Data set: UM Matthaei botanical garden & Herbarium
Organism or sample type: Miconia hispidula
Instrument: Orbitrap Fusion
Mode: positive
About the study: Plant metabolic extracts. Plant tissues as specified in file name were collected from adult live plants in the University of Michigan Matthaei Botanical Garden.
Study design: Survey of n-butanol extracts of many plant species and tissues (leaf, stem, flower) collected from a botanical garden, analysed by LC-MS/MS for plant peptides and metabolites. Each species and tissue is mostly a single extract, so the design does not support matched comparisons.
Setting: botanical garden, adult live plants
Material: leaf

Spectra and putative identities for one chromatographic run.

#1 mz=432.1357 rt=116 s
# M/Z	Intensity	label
127.039	999	C6H7O3+
109.029	771	C6H5O2+
145.049	630	C6H9O4+
85.029	553	C4H5O2+
217.034	480	C8H9O7+
97.029	378	C5H5O2+
235.044	350	C8H11O8+
199.024	189	C8H7O6+
69.034	130	C4H5O+
99.044	129	C5H7O2+
129.018	110	C5H5O4+
252.071	85	C8H14NO8+
163.060	69	C6H11O5+
180.086	56	C6H14NO5+
288.986	50
57.034	45	C3H5O+
81.034	45	C5H5O+
73.029	43	C3H5O2+
253.070	39
55.019	38
270.081	32
306.997	31
330.996	29
115.039	27
169.013	22
190.986	21
Which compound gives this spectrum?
Ion C14H26NO14+, likely [M+NH4]+ of C14H22O14; structure open.

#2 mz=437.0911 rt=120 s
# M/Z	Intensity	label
437.090	999	C14H22NaO14+ precursor
231.047	773	C7H12NaO7+
185.042	618	C6H10NaO5+
203.052	599	C6H12NaO6+
275.037	560	C8H12NaO9+
393.100	516	C13H22NaO12+ (loss of CO2)
365.106	269	C12H22NaO11+ (loss of C2O3)
213.037	213	C7H10NaO6+
257.028	157	C8H10NaO8+
169.047	86	C6H10NaO4+
231.070	47
299.325	35
93.130	33
220.744	32
154.966	32
51.895	30
Annotation?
Ion C14H22NaO14+, likely [M+Na]+ of C14H22O14; structure open.
Ranked candidates for C14H22O14 [M+Na]+: O=C(O)C(=O)OCC1OC(OC2(CO)OC(CO)C(O)C2O)C(O)C(O)C1O (in silico), p=0.07 | O=C(O)C(=O)OCC1(OC2OC(CO)C(O)C(O)C2O)OC(CO)C(O)C1O (in silico), p=0.03 | other, p=0.90

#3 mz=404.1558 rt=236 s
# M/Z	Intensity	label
207.065	999	C11H11O4+
225.076	367	C11H13O5+
207.138	125	C13H19O2+
175.039	87	C10H7O3+
85.029	23
95.086	22
123.081	20
Identity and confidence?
Ion C17H26NO10+, likely [M+NH4]+ of C17H22O10; structure open.
Ranked candidates for C17H22O10 [M+NH4]+: Sinapic acid O-glucoside, COc1cc(C=CC(=O)O)cc(OC)c1OC1OC(CO)C(O)C(O)C1O, p=0.44 | Sinapoylhexoside, COc1cc(C=CC(=O)OC2OC(CO)C(O)C(O)C2O)cc(OC)c1O, p=0.40 | other, p=0.16

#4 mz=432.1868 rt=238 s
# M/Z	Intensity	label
207.138	999	C13H19O2+
207.065	237	C11H11O4+
225.148	181	C13H21O3+
225.076	141	C11H13O5+
163.112	94	C11H15O+
149.096	93	C10H13O+
189.127	87	C13H17O+
161.133	73	C12H17+
135.117	60	C10H15+
123.081	56	C8H11O+
95.086	51	C7H11+
113.060	41	C6H9O2+
208.117	30
165.128	24
119.085	21
151.148	21
318.775	20
Best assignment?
Ion C19H30NO10+, likely [M+NH4]+ of C19H26O10; structure open.
Ranked candidates for C19H26O10 [M+NH4]+: CCOC1OC(COC(=O)C=Cc2cc(OC)c(O)c(OC)c2)C(O)C(O)C1O (in silico), p=0.14 | CCOC1OC(CO)C(O)C(O)C1OC(=O)C=Cc1cc(OC)c(O)c(OC)c1, p=0.05 | other, p=0.81

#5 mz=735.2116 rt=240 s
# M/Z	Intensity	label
379.100	999	C16H20NaO9+
217.047	578	C10H10NaO4+
185.042	190	C6H10NaO5+
271.708	25
162.019	23
355.925	22
142.130	21
65.094	21
What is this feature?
The ion is C32H40NaO18+.

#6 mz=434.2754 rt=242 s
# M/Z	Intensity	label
227.164	999	C13H23O3+
209.154	425	C13H21O2+
191.143	316	C13H19O+
149.132	68	C11H17+
121.101	66	C9H13+
163.148	56	C12H19+
109.101	51	C8H13+
173.132	36
107.086	30
151.112	29
Which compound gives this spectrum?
Ion C21H40NO8+, likely [M+NH4]+ of C21H36O8; structure open.

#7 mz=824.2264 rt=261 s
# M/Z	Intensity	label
147.044	999	C9H7O2+
167.034	225	C8H7O4+
171.029	179	C7H7O5+
309.097	170	C15H17O7+
153.018	121	C7H5O4+
291.085	112
165.054	80	C9H9O3+
745.990	46
139.038	44	C7H7O3+
391.783	30
82.888	29
163.798	29
108.001	26
Annotation?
Ion C36H42NO21+, likely [M+NH4]+ of C36H38O21; structure open.

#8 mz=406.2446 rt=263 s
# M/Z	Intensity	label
227.164	999	C13H23O3+
191.143	357	C13H19O+
121.101	279	C9H13+
209.154	262	C13H21O2+
173.132	64	C13H17+
85.029	44	C4H5O2+
163.148	31
133.101	28
169.122	28
89.060	26
145.050	26
109.101	24
147.117	24
139.112	23
149.133	21
What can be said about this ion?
Ion C19H36NO8+, likely [M+NH4]+ of C19H32O8; structure open.

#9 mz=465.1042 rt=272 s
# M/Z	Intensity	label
319.045	999	C15H11O8+
303.050	295	C15H11O7+
85.029	250	C4H5O2+
71.050	231	C4H7O+
129.055	75	C6H9O3+
319.008	52
370.815	33
423.812	31
114.026	31
Best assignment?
Myricitrin, C21H20O12, [M+H]+, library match (level 2). SMILES CC1OC(Oc2c(-c3cc(O)c(O)c(O)c3)oc3cc(O)cc(O)c3c2=O)C(O)C(O)C1O A positional isomer or stereoisomer could give the same spectrum.

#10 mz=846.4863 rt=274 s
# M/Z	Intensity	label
85.029	999	C4H5O2+
145.050	856	C6H9O4+
469.331	798	C30H45O4+
451.319	685
405.312	546
203.179	510	C15H23+
187.147	467	C14H19+
205.158	402	C14H21O+
201.164	357	C15H21+
127.039	355	C6H7O3+
423.327	333	C29H43O2+
433.309	298	C30H41O2+
249.148	252	C15H21O3+
97.029	231	C5H5O2+
189.164	226	C14H21+
203.143	212	C14H19O+
163.060	198	C6H11O5+
209.153	198	C13H21O2+
125.096	179	C8H13O+
407.331	167	C29H43O+
173.132	162	C13H17+
199.148	155	C15H19+
177.164	150	C13H21+
487.340	144
231.175	135	C16H23O+
175.148	124	C13H19+
746.049	119
393.318	116
191.181	114	C14H23+
219.174	106	C15H23O+
144.066	105
213.164	105	C16H21+
185.132	104	C14H17+
149.132	100	C11H17+
119.086	97	C9H11+
191.143	94	C13H19O+
Identity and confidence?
Ion C42H72NO16+, likely [M+NH4]+ of C42H68O16; structure open.

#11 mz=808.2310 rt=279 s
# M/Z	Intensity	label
147.044	999	C9H7O2+
167.034	217	C8H7O4+
155.034	189	C7H7O4+
137.023	139	C7H5O3+
309.097	121	C15H17O7+
165.055	95	C9H9O3+
291.086	78	C15H15O6+
139.039	29
Best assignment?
Ion C36H42NO20+, likely [M+NH4]+ of C36H38O20; structure open.

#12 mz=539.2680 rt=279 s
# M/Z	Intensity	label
207.099	999
177.088	782	C7H9N6+
283.151	424
163.073	421	C6H7N6+
411.163	419	C15H27N2O11+
367.135	227	C13H23N2O10+
379.136	146	C14H23N2O10+
381.153	130	C14H25N2O10+
397.146	105	C14H25N2O11+
253.140	96
209.115	88	C8H13N6O+
349.127	78
429.172	75
337.126	74	C12H21N2O9+
443.191	58
301.161	58	C10H25N2O8+
239.125	47
399.160	46
195.100	37
285.352	35
461.207	32
82.086	28
50.977	25
Annotation?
The ion is C20H39N6O11+.

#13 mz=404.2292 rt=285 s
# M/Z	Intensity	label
165.127	999	C11H17O+
207.138	507	C13H19O2+
189.127	205	C13H17O+
123.117	137	C9H15+
179.143	117	C12H19O+
147.117	99	C11H15+
85.029	90	C4H5O2+
161.132	57	C12H17+
109.065	51	C7H9O+
137.096	42	C9H13O+
149.096	31
121.101	31
83.050	28
123.081	24
163.112	22
97.065	20
Annotation?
Ion C19H34NO8+, likely [M+NH4]+ of C19H30O8; structure open.
Ranked candidates for C19H30O8 [M+NH4]+: CC(=O)CCC1=C(C)C(=O)C(OC2OC(CO)C(O)C(O)C2O)CC1(C)C, p=0.07 | CC(=O)C=CC12OC1(C)CC(OC1OC(CO)C(O)C(O)C1O)CC2(C)C, p=0.03 | other, p=0.90

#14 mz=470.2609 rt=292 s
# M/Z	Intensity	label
85.029	999	C4H5O2+
145.049	879	C6H9O4+
69.071	842	C5H9+
111.117	615	C8H15+
127.039	410	C6H7O3+
163.060	399	C6H11O5+
97.029	250	C5H5O2+
91.039	62	C3H7O3+
55.055	55	C4H7+
109.029	55	C6H5O2+
69.034	54	C4H5O+
61.029	29
325.113	25
103.039	21
71.050	20
167.865	20
Best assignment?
Ion C20H40NO11+, likely [M+NH4]+ of C20H36O11; structure open.

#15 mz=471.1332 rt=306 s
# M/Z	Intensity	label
167.070	999	C9H11O3+
441.121	586	C20H25O9S+ (loss of CH2O)
189.091	431	C12H13O2+
361.164	230	C20H25O6+
181.086	196	C10H13O3+
287.058	183	C12H15O6S+
343.153	178	C20H23O5+
315.122	132	C18H19O5+
311.128	128	C19H19O4+
191.071	123	C11H11O3+
453.120	99
373.164	92	C21H25O6+ (loss of H2O4S)
329.139	77	C19H21O5+
409.094	76	C19H21O8S+ (loss of C2H6O2)
161.060	75	C10H9O2+
299.058	69	C13H15O6S+
175.075	56	C11H11O2+
341.139	47	C20H21O5+
317.138	46	C18H21O5+
153.055	45	C8H9O3+
421.093	39
283.096	39
355.153	38
163.075	36
155.070	36
219.102	33
177.091	30
179.071	29
279.102	29
283.131	25
255.100	25
263.100	24
275.058	24
157.064	23
207.101	23
302.114	22
Which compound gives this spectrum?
Ion C21H27O10S+, likely [M+H]+ of C21H26O10S; structure open.
Ranked candidates for C21H26O10S [M+H]+: COc1cc(C2Oc3c(OC)cc(CCCOS(=O)(=O)O)cc3C2CO)cc(OC)c1O (in silico), p=0.18 | other, p=0.82

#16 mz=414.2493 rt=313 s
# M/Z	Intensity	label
207.138	999	C13H19O2+
171.117	417	C13H15+
189.128	324	C13H17O+
135.081	186	C9H11O+
147.081	114	C10H11O+
414.252	102	C21H36NO7+ precursor
149.096	90	C10H13O+
147.117	67	C11H15+
Identity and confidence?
Best ion formula, uncertain: C21H36NO7+.

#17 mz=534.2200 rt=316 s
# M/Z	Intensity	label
139.039	999	C7H7O3+
133.050	439	C5H9O4+
115.039	363	C5H7O3+
85.065	194	C5H9O+
97.029	151	C5H5O2+
87.045	136	C4H7O2+
85.029	114	C4H5O2+
145.051	96	C6H9O4+
121.029	82	C7H5O2+
69.034	68	C4H5O+
150.076	62	C5H12NO4+
199.097	61	C10H15O4+
417.727	45
351.927	38
205.089	35
55.933	31
Annotation?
Ion C23H36NO13+, likely [M+NH4]+ of C23H32O13; structure open. Likely class: Fatty Acyls.

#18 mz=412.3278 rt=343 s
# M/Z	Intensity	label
59.050	999	C3H7O+
117.091	800	C6H13O2+
175.132	268	C9H19O3+
367.270	226	C18H39O7+ (loss of C2H7N)
233.175	116
57.034	91	C3H5O+
115.076	56	C6H11O2+
265.757	48
157.186	46
366.427	44
173.010	40
82.920	35
What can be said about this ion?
Ion C20H46NO7+, likely [M+NH4]+ of C20H42O7; structure open.
Ranked candidates for C20H42O7 [M+NH4]+: CCOC(C)COC(C)COC(C)COC(C)COC(C)COC(C)CO, p=0.24 | CCOCC(C)OCC(C)OCC(C)OCC(C)OCC(C)OCC(C)O, p=0.20 | other, p=0.56
